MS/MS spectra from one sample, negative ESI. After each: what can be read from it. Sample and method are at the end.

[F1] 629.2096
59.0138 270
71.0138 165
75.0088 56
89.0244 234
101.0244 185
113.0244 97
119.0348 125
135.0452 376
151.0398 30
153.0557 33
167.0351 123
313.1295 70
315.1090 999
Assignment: C28H37O16-; most likely C28H38O16 as [M-H]-. No structure assigned. Collision energy 27.5.
Annotated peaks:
59.0138 C2H3O2-
71.0138 C3H3O2-
75.0088 C2H3O3-
89.0244 C3H5O3-
101.0244 C4H5O3-
113.0244 C5H5O3-
119.0348 C4H7O4-
135.0452 C8H7O2-
167.0351 C8H7O4-
313.1295 C15H21O7-
315.1090 C14H19O8-

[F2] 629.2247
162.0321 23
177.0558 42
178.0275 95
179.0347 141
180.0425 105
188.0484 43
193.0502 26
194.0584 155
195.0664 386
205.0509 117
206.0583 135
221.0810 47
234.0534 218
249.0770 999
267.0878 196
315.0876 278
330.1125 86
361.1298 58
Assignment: C32H37O13-; most likely C32H38O13 as [M-H]-. No structure assigned. Class: Furanoid lignans. Collision energy 27.5.
Annotated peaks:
177.0558 C10H9O3-
179.0347 C9H7O4-
180.0425 C9H8O4-•
194.0584 C10H10O4-•
195.0664 C10H11O4-
205.0509 C11H9O4-
206.0583 C11H10O4-•
234.0534 C12H10O5-•
249.0770 C13H13O5-
267.0878 C13H15O6-
315.0876 C17H15O6-
361.1298 C19H21O7-

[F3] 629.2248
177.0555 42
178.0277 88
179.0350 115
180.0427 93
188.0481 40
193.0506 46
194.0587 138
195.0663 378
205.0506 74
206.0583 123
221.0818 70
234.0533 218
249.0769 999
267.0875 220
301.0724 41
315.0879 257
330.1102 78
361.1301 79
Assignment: C32H37O13-; most likely C32H38O13 as [M-H]-. No structure assigned. Class: Furanoid lignans. Collision energy 27.5.
Annotated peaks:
177.0555 C10H9O3-
179.0350 C9H7O4-
193.0506 C10H9O4-
194.0587 C10H10O4-•
195.0663 C10H11O4-
205.0506 C11H9O4-
206.0583 C11H10O4-•
221.0818 C12H13O4-
234.0533 C12H10O5-•
249.0769 C13H13O5-
267.0875 C13H15O6-
301.0724 C16H13O6-
315.0879 C17H15O6-
361.1301 C19H21O7-

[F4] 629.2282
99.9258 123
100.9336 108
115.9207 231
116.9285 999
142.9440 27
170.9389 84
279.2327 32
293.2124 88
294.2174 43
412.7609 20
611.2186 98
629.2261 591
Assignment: No confident match or formula. Collision energy 27.5.

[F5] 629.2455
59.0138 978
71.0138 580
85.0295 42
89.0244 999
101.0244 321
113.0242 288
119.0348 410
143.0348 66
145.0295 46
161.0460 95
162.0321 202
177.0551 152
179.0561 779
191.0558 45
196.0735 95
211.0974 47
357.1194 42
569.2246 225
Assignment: Ion formula C29H41O15-; adduct and structure open. Collision energy 27.5.
Annotated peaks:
59.0138 C2H3O2-
71.0138 C3H3O2-
85.0295 C4H5O2-
89.0244 C3H5O3-
101.0244 C4H5O3-
113.0242 C5H5O3-
119.0348 C4H7O4-
143.0348 C6H7O4-
145.0295 C9H5O2-
161.0460 C6H9O5-
162.0321 C9H6O3-•
177.0551 C10H9O3-
179.0561 C6H11O6-
191.0558 C7H11O6-
211.0974 C11H15O4-
357.1194 C16H21O9-
569.2246 C27H37O13- (C2H4O2 lost)

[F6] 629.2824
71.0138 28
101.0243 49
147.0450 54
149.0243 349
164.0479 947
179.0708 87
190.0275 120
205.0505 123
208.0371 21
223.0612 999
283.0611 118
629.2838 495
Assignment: C30H45O14-; most likely C30H46O14 as [M-H]-. No structure assigned. Collision energy 27.5.
Annotated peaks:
101.0243 C4H5O3-
147.0450 C9H7O2-
149.0243 C8H5O3-
164.0479 C9H8O3-•
179.0708 C10H11O3-
190.0275 C10H6O4-•
205.0505 C11H9O4-
223.0612 C11H11O5-
283.0611 C16H11O5-
629.2838 C30H45O14- (precursor)

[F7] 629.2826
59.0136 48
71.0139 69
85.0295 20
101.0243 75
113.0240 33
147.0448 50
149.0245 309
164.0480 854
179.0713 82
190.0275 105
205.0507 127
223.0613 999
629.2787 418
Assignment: C30H45O14-; most likely C30H46O14 as [M-H]-. No structure assigned. Collision energy 27.5.
Annotated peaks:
59.0136 C2H3O2-
71.0139 C3H3O2-
101.0243 C4H5O3-
147.0448 C9H7O2-
149.0245 C8H5O3-
164.0480 C9H8O3-•
179.0713 C10H11O3-
190.0275 C10H6O4-•
205.0507 C11H9O4-
223.0613 C11H11O5-
629.2787 C30H45O14- (precursor)

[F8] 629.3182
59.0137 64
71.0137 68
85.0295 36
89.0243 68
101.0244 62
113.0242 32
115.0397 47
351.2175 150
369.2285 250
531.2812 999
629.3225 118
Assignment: Ion formula probably C31H49O13-. Collision energy 27.5.
Annotated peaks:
59.0137 C2H3O2-
71.0137 C3H3O2-
89.0243 C3H5O3-
101.0244 C4H5O3-
115.0397 C5H7O3-
351.2175 C20H31O5-
369.2285 C20H33O6-
531.2812 C26H43O11- (C5H6O2 lost)
629.3225 C31H49O13- (precursor)

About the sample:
Study organism: Coptis chinensis
Acquired on: Q Exactive
Study: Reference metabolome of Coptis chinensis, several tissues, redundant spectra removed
